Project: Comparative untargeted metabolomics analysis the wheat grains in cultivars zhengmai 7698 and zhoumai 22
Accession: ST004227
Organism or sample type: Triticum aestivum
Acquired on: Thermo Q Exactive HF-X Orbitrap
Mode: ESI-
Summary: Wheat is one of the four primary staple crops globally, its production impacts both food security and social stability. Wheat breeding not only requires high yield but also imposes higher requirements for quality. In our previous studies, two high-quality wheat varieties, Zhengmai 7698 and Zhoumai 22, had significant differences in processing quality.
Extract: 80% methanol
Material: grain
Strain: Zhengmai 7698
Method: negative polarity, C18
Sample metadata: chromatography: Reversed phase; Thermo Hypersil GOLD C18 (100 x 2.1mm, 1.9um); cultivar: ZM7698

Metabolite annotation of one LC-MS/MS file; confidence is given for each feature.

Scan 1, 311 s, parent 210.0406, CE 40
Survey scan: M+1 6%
m/z=80.0499, I=23; m/z=92.0500, I=13; m/z=103.0420, I=14; m/z=104.0494, I=91 (C7H6N-); m/z=108.0444, I=145 (C6H6NO-); m/z=114.0552, I=17; m/z=120.0444, I=70 (C7H6NO- loss of C2H2O4); m/z=122.0600, I=84 (C7H8NO- loss of C2O4); m/z=124.0402, I=17; m/z=126.0056, I=13; m/z=136.0394, I=419 (C7H6NO2- loss of C2H2O3); m/z=138.0547, I=60 (C7H8NO2- loss of C2O3); m/z=146.0121, I=18; m/z=148.0394, I=231 (C8H6NO2- loss of CH2O3); m/z=150.0568, I=18; m/z=164.0341, I=45 (C8H6NO3- loss of CH2O2); m/z=166.0273, I=26; m/z=166.0501, I=834 (C8H8NO3- loss of CO2); m/z=182.0465, I=14; m/z=192.0297, I=44 (C9H6NO4- loss of H2O); m/z=195.0279, I=22; m/z=210.0403, I=999 (precursor)
What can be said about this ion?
The ion is C9H8NO5-.

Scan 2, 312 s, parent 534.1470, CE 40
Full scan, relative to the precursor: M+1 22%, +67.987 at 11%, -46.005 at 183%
m/z=59.0127, I=70 (C2H3O2-); m/z=62.9898, I=29; m/z=64.9911, I=29; m/z=71.0130, I=55 (C3H3O2-); m/z=89.0242, I=97 (C3H5O3-); m/z=101.0238, I=49 (C4H5O3-); m/z=149.0110, I=999; m/z=164.0347, I=630 (C8H6NO3-); m/z=179.0573, I=70; m/z=192.0305, I=225; m/z=215.0428, I=213 (C8H9NO6-•); m/z=215.0693, I=155 (C13H11O3-); m/z=301.0083, I=48; m/z=534.1528, I=56
Annotation?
The ion is C21H28NO15-. Class: Benzoxazines.

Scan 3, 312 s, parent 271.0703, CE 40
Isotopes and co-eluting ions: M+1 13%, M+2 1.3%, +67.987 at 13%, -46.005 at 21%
m/z=72.0079, I=69 (C2H2NO2-); m/z=74.0236, I=83 (C2H4NO2-); m/z=116.0495, I=322 (C8H6N-); m/z=129.0573, I=10; m/z=130.0653, I=63 (C9H8N-); m/z=142.0653, I=99 (C10H8N-); m/z=157.0765, I=13; m/z=159.0919, I=97 (C10H11N2-); m/z=186.0553, I=18; m/z=203.0822, I=999 (C11H11N2O2- loss of CHNaO2); m/z=217.9535, I=18; m/z=225.0644, I=344; m/z=271.0703, I=204 (precursor)
Best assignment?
The ion is C12H12N2NaO4-. Class: Indoles and derivatives. This ion alone may not settle the call.

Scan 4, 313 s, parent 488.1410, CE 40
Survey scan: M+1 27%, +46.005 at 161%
m/z=58.0518, I=31; m/z=59.0130, I=45 (C2H3O2-); m/z=96.9051, I=34; m/z=108.0444, I=674 (C6H6NO-); m/z=118.0289, I=182 (C7H4NO-); m/z=136.0396, I=191 (C7H6NO2-); m/z=164.0346, I=999 (C8H6NO3-); m/z=261.0430, I=33; m/z=300.9703, I=73; m/z=301.0070, I=65; m/z=376.9538, I=35; m/z=488.1404, I=553 (precursor)
Which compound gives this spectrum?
Ion C20H26NO13-, likely [M-H]- of C20H27NO13; structure open.
Chance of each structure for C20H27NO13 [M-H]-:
- O=C1Nc2ccccc2OC1OC1OC(CO)C(O)C(OC2OC(CO)C(O)C(O)C2O)C1O (in silico) (0.07)
- O=C1Nc2ccccc2OC1OC1OC(CO)C(OC2OC(CO)C(O)C(O)C2O)C(O)C1O (in silico) (0.06)
- O=C1Nc2ccccc2OC1OC1OC(COC2OC(CO)C(O)C(O)C2O)C(O)C(O)C1O (in silico) (0.03)
- not listed (0.84)

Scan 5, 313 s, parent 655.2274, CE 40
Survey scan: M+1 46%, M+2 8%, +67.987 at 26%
m/z=66.9108, I=96; m/z=115.9811, I=79 (C3H2NO2S-); m/z=116.0508, I=250; m/z=130.0656, I=176; m/z=142.0667, I=126; m/z=203.0816, I=665; m/z=225.0646, I=999 (C13H9N2O2-); m/z=300.9900, I=509; m/z=429.1530, I=775; m/z=451.1357, I=784; m/z=627.6808, I=92
What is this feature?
Level 4: C34H38F2N2O7S | [M-H]-.
